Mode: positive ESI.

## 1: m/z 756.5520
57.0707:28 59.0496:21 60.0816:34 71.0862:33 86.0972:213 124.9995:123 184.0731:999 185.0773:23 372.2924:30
Fragments are those of a phosphatidylcholine. Mass fits PC 34:3, C42H78NO8P, as [M+H]+.
Fragment ions: m/z 184.0731 C5H15NO4P+; m/z 124.9995 C2H6O4P+; m/z 86.0972 C5H12N+

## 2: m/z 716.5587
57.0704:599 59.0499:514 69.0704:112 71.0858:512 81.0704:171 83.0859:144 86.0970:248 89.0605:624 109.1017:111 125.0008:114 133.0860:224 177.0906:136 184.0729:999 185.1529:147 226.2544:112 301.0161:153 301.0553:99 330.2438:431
Lipid: PC O-32:2 (C40H78NO7P, [M+H]+).
Fragment ions: m/z 330.2438 C21H32NO2+; m/z 185.1529 C11H21O2+; m/z 184.0729 C5H15NO4P+; m/z 177.0906 C11H13O2+; m/z 125.0008 C2H6O4P+; m/z 109.1017 C8H13+; m/z 86.0970 C5H12N+; m/z 83.0859 C6H11+; m/z 81.0704 C6H9+; m/z 71.0858 C5H11+; m/z 69.0704 C5H9+; m/z 59.0499 C3H7O+; m/z 57.0704 C4H9+

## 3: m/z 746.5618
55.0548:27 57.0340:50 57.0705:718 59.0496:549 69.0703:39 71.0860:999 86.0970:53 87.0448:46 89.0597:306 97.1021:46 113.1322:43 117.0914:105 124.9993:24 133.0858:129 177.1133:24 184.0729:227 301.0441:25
C37H80NO13+; most likely C37H76O13 as [M+NH4]+. No structure assigned. (p = 0.97).
Possible structures for C37H76O13 [M+NH4]+ (probability): CCCCCCCCOCC(C)OCC(C)OCC(C)OCC(C)OCC(C)OCCOCCOCCOCCOCCOCCOCCO (in silico) (16%); CCCCCCCCCCCCCOCCOCCOCCOCCOCCOCCOCCOCCOCCOCCOCCOCCO (3%); other (81%)
Fragment ions: m/z 184.0729 C9H12O4+•; m/z 133.0858 C6H13O3+; m/z 117.0914 C6H13O2+; m/z 113.1322 C8H17+; m/z 97.1021 C7H13+; m/z 89.0597 C4H9O2+; m/z 87.0448 C4H7O2+; m/z 71.0860 C5H11+; m/z 59.0496 C3H7O+; m/z 57.0705 C4H9+; m/z 57.0340 C3H5O+

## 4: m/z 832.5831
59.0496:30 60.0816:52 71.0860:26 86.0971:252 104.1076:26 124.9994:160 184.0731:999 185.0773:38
Level 3: PC 40:7 | C48H82NO8P | [M+H]+.
Fragment ions: m/z 184.0731 C5H15NO4P+; m/z 124.9994 C2H6O4P+; m/z 86.0971 C5H12N+; m/z 60.0816 C3H10N+

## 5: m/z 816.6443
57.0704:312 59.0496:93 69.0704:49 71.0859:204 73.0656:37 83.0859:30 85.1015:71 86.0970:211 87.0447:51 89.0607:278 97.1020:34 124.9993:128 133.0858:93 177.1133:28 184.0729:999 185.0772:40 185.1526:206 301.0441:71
Lipid: PC 38:1 (C46H90NO8P, [M+H]+).
Fragment ions: m/z 184.0729 C5H15NO4P+; m/z 124.9993 C2H6O4P+; m/z 87.0447 C4H7O2+; m/z 86.0970 C5H12N+; m/z 85.1015 C6H13+; m/z 71.0859 C5H11+; m/z 69.0704 C5H9+; m/z 59.0496 C3H7O+; m/z 57.0704 C4H9+

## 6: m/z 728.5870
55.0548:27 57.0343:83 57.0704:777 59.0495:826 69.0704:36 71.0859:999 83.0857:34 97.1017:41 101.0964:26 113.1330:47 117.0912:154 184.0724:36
C38H82NO11+; most likely C38H78O11 as [M+NH4]+. No structure assigned. Class: Organooxygen compounds. (p = 0.95).
Possible structures for C38H78O11 [M+NH4]+ (probability): CCCCCCCCOC(C)COC(C)COC(C)COC(C)COC(C)COC(C)COC(C)COC(C)COC(C)COC(C)CO (14%); CCCCCCCCOCC(C)OCC(C)OCC(C)OCC(C)OCC(C)OCC(C)OCC(C)OCC(C)OCC(C)OCC(C)O (in silico) (9%); other (77%)
Fragment ions: m/z 117.0912 C6H13O2+; m/z 113.1330 C8H17+; m/z 97.1017 C7H13+; m/z 71.0859 C5H11+; m/z 59.0495 C3H7O+; m/z 57.0704 C4H9+; m/z 57.0343 C3H5O+

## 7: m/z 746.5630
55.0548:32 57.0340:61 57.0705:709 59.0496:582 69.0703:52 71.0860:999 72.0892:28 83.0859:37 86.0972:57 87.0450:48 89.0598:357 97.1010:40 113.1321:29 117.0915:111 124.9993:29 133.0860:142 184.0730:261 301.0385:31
C37H80NO13+; most likely C37H76O13 as [M+NH4]+. No structure assigned. Class: Organooxygen compounds. (p = 0.97).
Possible structures for C37H76O13 [M+NH4]+ (probability): CCCCCCCCOCC(C)OCC(C)OCC(C)OCC(C)OCC(C)OCCOCCOCCOCCOCCOCCOCCO (in silico) (16%); CCCCCCCCCCCCCOCCOCCOCCOCCOCCOCCOCCOCCOCCOCCOCCOCCO (3%); other (81%)
Fragment ions: m/z 184.0730 C9H12O4+•; m/z 133.0860 C6H13O3+; m/z 117.0915 C6H13O2+; m/z 97.1010 C7H13+; m/z 89.0598 C4H9O2+; m/z 87.0450 C4H7O2+; m/z 71.0860 C5H11+; m/z 69.0703 C5H9+; m/z 59.0496 C3H7O+; m/z 57.0705 C4H9+; m/z 57.0340 C3H5O+

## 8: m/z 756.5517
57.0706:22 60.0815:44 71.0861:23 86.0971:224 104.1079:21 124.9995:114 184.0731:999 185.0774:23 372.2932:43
Fragments are those of a phosphatidylcholine. Mass fits PC 34:3, C42H78NO8P, as [M+H]+.
Fragment ions: m/z 184.0731 C5H15NO4P+; m/z 124.9995 C2H6O4P+; m/z 86.0971 C5H12N+; m/z 60.0815 C3H10N+

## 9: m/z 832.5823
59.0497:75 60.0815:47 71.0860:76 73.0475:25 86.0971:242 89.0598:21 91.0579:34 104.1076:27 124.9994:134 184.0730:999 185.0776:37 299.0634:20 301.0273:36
PC 40:7, C48H82NO8P, [M+H]+; phosphatidylcholine by its class-specific fragments.
Fragment ions: m/z 184.0730 C5H15NO4P+; m/z 124.9994 C2H6O4P+; m/z 86.0971 C5H12N+; m/z 71.0860 C5H11+; m/z 60.0815 C3H10N+; m/z 59.0497 C3H7O+

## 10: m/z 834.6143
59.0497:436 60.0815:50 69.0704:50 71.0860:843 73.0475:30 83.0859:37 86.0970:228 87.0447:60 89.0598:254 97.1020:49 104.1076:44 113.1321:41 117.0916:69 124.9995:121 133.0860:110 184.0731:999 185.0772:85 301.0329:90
The ion is C47H90KNO6P+. Another ion of the same compound would help confirm this. (p = 0.91).
Fragment ions: m/z 117.0916 C6H13O2+; m/z 113.1321 C8H17+; m/z 104.1076 C5H14NO+; m/z 97.1020 C7H13+; m/z 87.0447 C4H7O2+; m/z 86.0970 C5H12N+; m/z 71.0860 C5H11+; m/z 69.0704 C5H9+; m/z 60.0815 C3H10N+; m/z 59.0497 C3H7O+

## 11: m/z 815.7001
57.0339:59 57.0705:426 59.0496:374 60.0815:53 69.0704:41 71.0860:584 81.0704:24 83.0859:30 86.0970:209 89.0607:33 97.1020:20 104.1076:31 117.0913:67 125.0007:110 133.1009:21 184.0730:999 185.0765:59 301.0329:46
sphingomyelin; SM 42:1;O2; C47H95N2O6P; [M+H]+.
Fragment ions: m/z 184.0730 C5H15NO4P+; m/z 125.0007 C2H6O4P+; m/z 117.0913 C6H13O2+; m/z 86.0970 C5H12N+; m/z 71.0860 C5H11+; m/z 69.0704 C5H9+; m/z 60.0815 C3H10N+; m/z 59.0496 C3H7O+; m/z 57.0705 C4H9+; m/z 57.0339 C3H5O+

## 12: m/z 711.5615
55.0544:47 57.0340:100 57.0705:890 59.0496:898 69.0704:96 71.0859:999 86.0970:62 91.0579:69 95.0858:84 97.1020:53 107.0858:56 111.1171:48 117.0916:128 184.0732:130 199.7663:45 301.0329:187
The ion is C38H79O11+. Another ion of the same compound would help confirm this. (p = 0.93).
Fragment ions: m/z 184.0732 C9H12O4+•; m/z 117.0916 C6H13O2+; m/z 111.1171 C8H15+; m/z 107.0858 C8H11+; m/z 97.1020 C7H13+; m/z 95.0858 C7H11+; m/z 71.0859 C5H11+; m/z 69.0704 C5H9+; m/z 59.0496 C3H7O+; m/z 57.0705 C4H9+; m/z 57.0340 C3H5O+; m/z 55.0544 C4H7+

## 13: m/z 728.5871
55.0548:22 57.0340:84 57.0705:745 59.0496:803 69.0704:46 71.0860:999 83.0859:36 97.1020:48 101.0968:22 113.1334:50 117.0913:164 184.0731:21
C38H82NO11+; most likely C38H78O11 as [M+NH4]+. No structure assigned. Class: Organooxygen compounds. (p = 0.95).
Possible structures for C38H78O11 [M+NH4]+ (probability): CCCCCCCCOC(C)COC(C)COC(C)COC(C)COC(C)COC(C)COC(C)COC(C)COC(C)COC(C)CO (14%); CCCCCCCCOCC(C)OCC(C)OCC(C)OCC(C)OCC(C)OCC(C)OCC(C)OCC(C)OCC(C)OCC(C)O (in silico) (9%); other (77%)
Fragment ions: m/z 117.0913 C6H13O2+; m/z 113.1334 C8H17+; m/z 97.1020 C7H13+; m/z 71.0860 C5H11+; m/z 69.0704 C5H9+; m/z 59.0496 C3H7O+; m/z 57.0705 C4H9+; m/z 57.0340 C3H5O+

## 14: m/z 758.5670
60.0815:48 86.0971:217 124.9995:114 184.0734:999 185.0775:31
PC 34:2, C42H80NO8P, [M+H]+; phosphatidylcholine by its class-specific fragments.
Fragment ions: m/z 184.0734 C5H15NO4P+; m/z 124.9995 C2H6O4P+; m/z 86.0971 C5H12N+; m/z 60.0815 C3H10N+

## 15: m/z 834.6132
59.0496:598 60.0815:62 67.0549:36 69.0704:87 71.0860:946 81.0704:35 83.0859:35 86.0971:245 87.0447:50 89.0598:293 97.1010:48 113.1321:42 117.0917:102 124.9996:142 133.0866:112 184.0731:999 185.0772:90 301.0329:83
The ion is C47H90KNO6P+. Another ion of the same compound would help confirm this. (p = 0.97).
Fragment ions: m/z 117.0917 C6H13O2+; m/z 113.1321 C8H17+; m/z 97.1010 C7H13+; m/z 87.0447 C4H7O2+; m/z 86.0971 C5H12N+; m/z 71.0860 C5H11+; m/z 69.0704 C5H9+; m/z 60.0815 C3H10N+; m/z 59.0496 C3H7O+

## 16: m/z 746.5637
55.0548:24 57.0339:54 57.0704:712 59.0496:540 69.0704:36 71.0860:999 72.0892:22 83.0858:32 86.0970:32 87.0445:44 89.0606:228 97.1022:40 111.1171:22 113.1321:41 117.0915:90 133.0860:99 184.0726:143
C37H80NO13+; most likely C37H76O13 as [M+NH4]+. No structure assigned. Class: Organooxygen compounds. (p = 0.97).
Possible structures for C37H76O13 [M+NH4]+ (probability): CCCCCCCCOCC(C)OCC(C)OCC(C)OCC(C)OCC(C)OCCOCCOCCOCCOCCOCCOCCO (in silico) (16%); CCCCCCCCCCCCCOCCOCCOCCOCCOCCOCCOCCOCCOCCOCCOCCOCCO (3%); other (81%)
Fragment ions: m/z 184.0726 C9H12O4+•; m/z 133.0860 C6H13O3+; m/z 117.0915 C6H13O2+; m/z 113.1321 C8H17+; m/z 89.0606 C4H9O2+; m/z 87.0445 C4H7O2+; m/z 71.0860 C5H11+; m/z 59.0496 C3H7O+; m/z 57.0704 C4H9+; m/z 57.0339 C3H5O+

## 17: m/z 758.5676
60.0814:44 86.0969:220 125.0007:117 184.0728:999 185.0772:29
PC 34:2, C42H80NO8P, [M+H]+; phosphatidylcholine by its class-specific fragments.
Fragment ions: m/z 184.0728 C5H15NO4P+; m/z 125.0007 C2H6O4P+; m/z 86.0969 C5H12N+; m/z 60.0814 C3H10N+

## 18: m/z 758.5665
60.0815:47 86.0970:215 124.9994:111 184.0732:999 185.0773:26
PC 34:2, C42H80NO8P, [M+H]+; phosphatidylcholine by its class-specific fragments.
Fragment ions: m/z 184.0732 C5H15NO4P+; m/z 124.9994 C2H6O4P+; m/z 86.0970 C5H12N+; m/z 60.0815 C3H10N+

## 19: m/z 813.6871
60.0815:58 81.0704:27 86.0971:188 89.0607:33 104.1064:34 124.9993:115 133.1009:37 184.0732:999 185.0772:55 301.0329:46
[M+H]+ of SM 42:2;O2, C47H93N2O6P (rule-based lipid annotation). Only the total of carbons and double bonds is known.
Fragment ions: m/z 184.0732 C5H15NO4P+; m/z 86.0971 C5H12N+; m/z 60.0815 C3H10N+

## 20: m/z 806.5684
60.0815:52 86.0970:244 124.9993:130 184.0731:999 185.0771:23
Level 3: PC 38:6 | C46H80NO8P | [M+H]+.
Fragment ions: m/z 184.0731 C5H15NO4P+; m/z 124.9993 C2H6O4P+; m/z 86.0970 C5H12N+; m/z 60.0815 C3H10N+

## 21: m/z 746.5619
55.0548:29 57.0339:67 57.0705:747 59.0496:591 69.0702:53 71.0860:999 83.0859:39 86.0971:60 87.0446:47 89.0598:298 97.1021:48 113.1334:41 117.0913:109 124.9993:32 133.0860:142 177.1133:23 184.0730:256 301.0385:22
C37H80NO13+; most likely C37H76O13 as [M+NH4]+. No structure assigned. Class: Organooxygen compounds. (p = 0.97).
Possible structures for C37H76O13 [M+NH4]+ (probability): CCCCCCCCOCC(C)OCC(C)OCC(C)OCC(C)OCC(C)OCCOCCOCCOCCOCCOCCOCCO (in silico) (16%); CCCCCCCCCCCCCOCCOCCOCCOCCOCCOCCOCCOCCOCCOCCOCCOCCO (3%); other (81%)
Fragment ions: m/z 184.0730 C9H12O4+•; m/z 133.0860 C6H13O3+; m/z 117.0913 C6H13O2+; m/z 113.1334 C8H17+; m/z 97.1021 C7H13+; m/z 89.0598 C4H9O2+; m/z 87.0446 C4H7O2+; m/z 71.0860 C5H11+; m/z 69.0702 C5H9+; m/z 59.0496 C3H7O+; m/z 57.0705 C4H9+; m/z 57.0339 C3H5O+

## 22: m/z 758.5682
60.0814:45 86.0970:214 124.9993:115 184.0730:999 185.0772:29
Level 3: PC 34:2 | C42H80NO8P | [M+H]+.
Fragment ions: m/z 184.0730 C5H15NO4P+; m/z 124.9993 C2H6O4P+; m/z 86.0970 C5H12N+; m/z 60.0814 C3H10N+

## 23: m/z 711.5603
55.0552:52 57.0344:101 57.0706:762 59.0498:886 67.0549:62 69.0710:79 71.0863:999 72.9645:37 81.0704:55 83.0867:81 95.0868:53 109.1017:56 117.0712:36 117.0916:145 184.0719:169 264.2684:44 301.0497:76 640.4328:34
The ion is C38H79O11+. Another ion of the same compound would help confirm this. (p = 0.93).
Fragment ions: m/z 117.0916 C6H13O2+; m/z 109.1017 C8H13+; m/z 81.0704 C6H9+; m/z 71.0863 C5H11+; m/z 67.0549 C5H7+; m/z 59.0498 C3H7O+; m/z 57.0706 C4H9+; m/z 57.0344 C3H5O+; m/z 55.0552 C4H7+

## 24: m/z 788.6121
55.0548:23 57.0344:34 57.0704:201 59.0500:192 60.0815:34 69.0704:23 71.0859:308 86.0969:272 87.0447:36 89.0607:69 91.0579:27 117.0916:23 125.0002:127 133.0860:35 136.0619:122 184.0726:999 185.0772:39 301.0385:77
phosphatidylcholine; PC 36:1; C44H86NO8P; [M+H]+. Only the total of carbons and double bonds is known.
Fragment ions: m/z 184.0726 C5H15NO4P+; m/z 125.0002 C2H6O4P+; m/z 86.0969 C5H12N+; m/z 71.0859 C5H11+; m/z 59.0500 C3H7O+; m/z 57.0704 C4H9+

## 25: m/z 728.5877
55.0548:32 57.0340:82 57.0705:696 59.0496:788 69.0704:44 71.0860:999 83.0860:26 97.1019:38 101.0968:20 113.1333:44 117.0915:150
C38H82NO11+; most likely C38H78O11 as [M+NH4]+. No structure assigned. Class: Organooxygen compounds. (p = 0.95).
Possible structures for C38H78O11 [M+NH4]+ (probability): CCCCCCCCOC(C)COC(C)COC(C)COC(C)COC(C)COC(C)COC(C)COC(C)COC(C)COC(C)CO (14%); CCCCCCCCOCC(C)OCC(C)OCC(C)OCC(C)OCC(C)OCC(C)OCC(C)OCC(C)OCC(C)OCC(C)O (in silico) (9%); other (77%)
Fragment ions: m/z 117.0915 C6H13O2+; m/z 113.1333 C8H17+; m/z 71.0860 C5H11+; m/z 69.0704 C5H9+; m/z 59.0496 C3H7O+; m/z 57.0705 C4H9+; m/z 57.0340 C3H5O+

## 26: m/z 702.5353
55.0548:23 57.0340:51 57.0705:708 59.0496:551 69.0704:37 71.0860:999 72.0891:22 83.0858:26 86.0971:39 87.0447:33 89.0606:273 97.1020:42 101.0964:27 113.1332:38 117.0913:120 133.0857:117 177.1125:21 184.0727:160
C35H76NO12+; most likely C35H72O12 as [M+NH4]+. No structure assigned. Class: Organooxygen compounds. (p = 0.97).
Possible structures for C35H72O12 [M+NH4]+ (probability): CCCCCCCCOCC(C)OCC(C)OCC(C)OCC(C)OCC(C)OCCOCCOCCOCCOCCOCCO (in silico) (13%); CCCCCCCCCCCCCOCCOCCOCCOCCOCCOCCOCCOCCOCCOCCOCCO (7%); other (80%)
Fragment ions: m/z 184.0727 C9H12O4+•; m/z 133.0857 C6H13O3+; m/z 117.0913 C6H13O2+; m/z 97.1020 C7H13+; m/z 89.0606 C4H9O2+; m/z 71.0860 C5H11+; m/z 59.0496 C3H7O+; m/z 57.0705 C4H9+; m/z 57.0340 C3H5O+

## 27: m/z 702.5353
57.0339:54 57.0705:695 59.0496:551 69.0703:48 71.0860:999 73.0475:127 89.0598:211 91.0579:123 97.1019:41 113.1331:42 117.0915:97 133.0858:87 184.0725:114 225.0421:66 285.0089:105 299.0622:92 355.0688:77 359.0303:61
C35H76NO12+; most likely C35H72O12 as [M+NH4]+. No structure assigned. Class: Organooxygen compounds. (p = 0.94).
Possible structures for C35H72O12 [M+NH4]+ (probability): CCCCCCCCOCC(C)OCC(C)OCC(C)OCC(C)OCC(C)OCCOCCOCCOCCOCCOCCO (in silico) (13%); CCCCCCCCCCCCCOCCOCCOCCOCCOCCOCCOCCOCCOCCOCCOCCO (7%); other (80%)
Fragment ions: m/z 184.0725 C9H12O4+•; m/z 133.0858 C6H13O3+; m/z 117.0915 C6H13O2+; m/z 113.1331 C8H17+; m/z 97.1019 C7H13+; m/z 89.0598 C4H9O2+; m/z 71.0860 C5H11+; m/z 69.0703 C5H9+; m/z 59.0496 C3H7O+; m/z 57.0705 C4H9+; m/z 57.0339 C3H5O+

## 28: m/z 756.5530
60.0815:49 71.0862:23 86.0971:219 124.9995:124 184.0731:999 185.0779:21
Fragments are those of a phosphatidylcholine. Mass fits PC 34:3, C42H78NO8P, as [M+H]+.
Fragment ions: m/z 184.0731 C5H15NO4P+; m/z 124.9995 C2H6O4P+; m/z 86.0971 C5H12N+; m/z 60.0815 C3H10N+

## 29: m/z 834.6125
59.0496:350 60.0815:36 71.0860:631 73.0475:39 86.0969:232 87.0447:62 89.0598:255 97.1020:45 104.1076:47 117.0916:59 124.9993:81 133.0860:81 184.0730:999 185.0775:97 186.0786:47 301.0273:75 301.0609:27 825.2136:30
The ion is C47H90KNO6P+. Another ion of the same compound would help confirm this. (p = 0.98).
Fragment ions: m/z 117.0916 C6H13O2+; m/z 104.1076 C5H14NO+; m/z 97.1020 C7H13+; m/z 87.0447 C4H7O2+; m/z 86.0969 C5H12N+; m/z 71.0860 C5H11+; m/z 59.0496 C3H7O+

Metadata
Species named by the depositors: Rattus norvegicus
Mass spectrometer: Thermo Q Exactive HF-X Orbitrap
Method: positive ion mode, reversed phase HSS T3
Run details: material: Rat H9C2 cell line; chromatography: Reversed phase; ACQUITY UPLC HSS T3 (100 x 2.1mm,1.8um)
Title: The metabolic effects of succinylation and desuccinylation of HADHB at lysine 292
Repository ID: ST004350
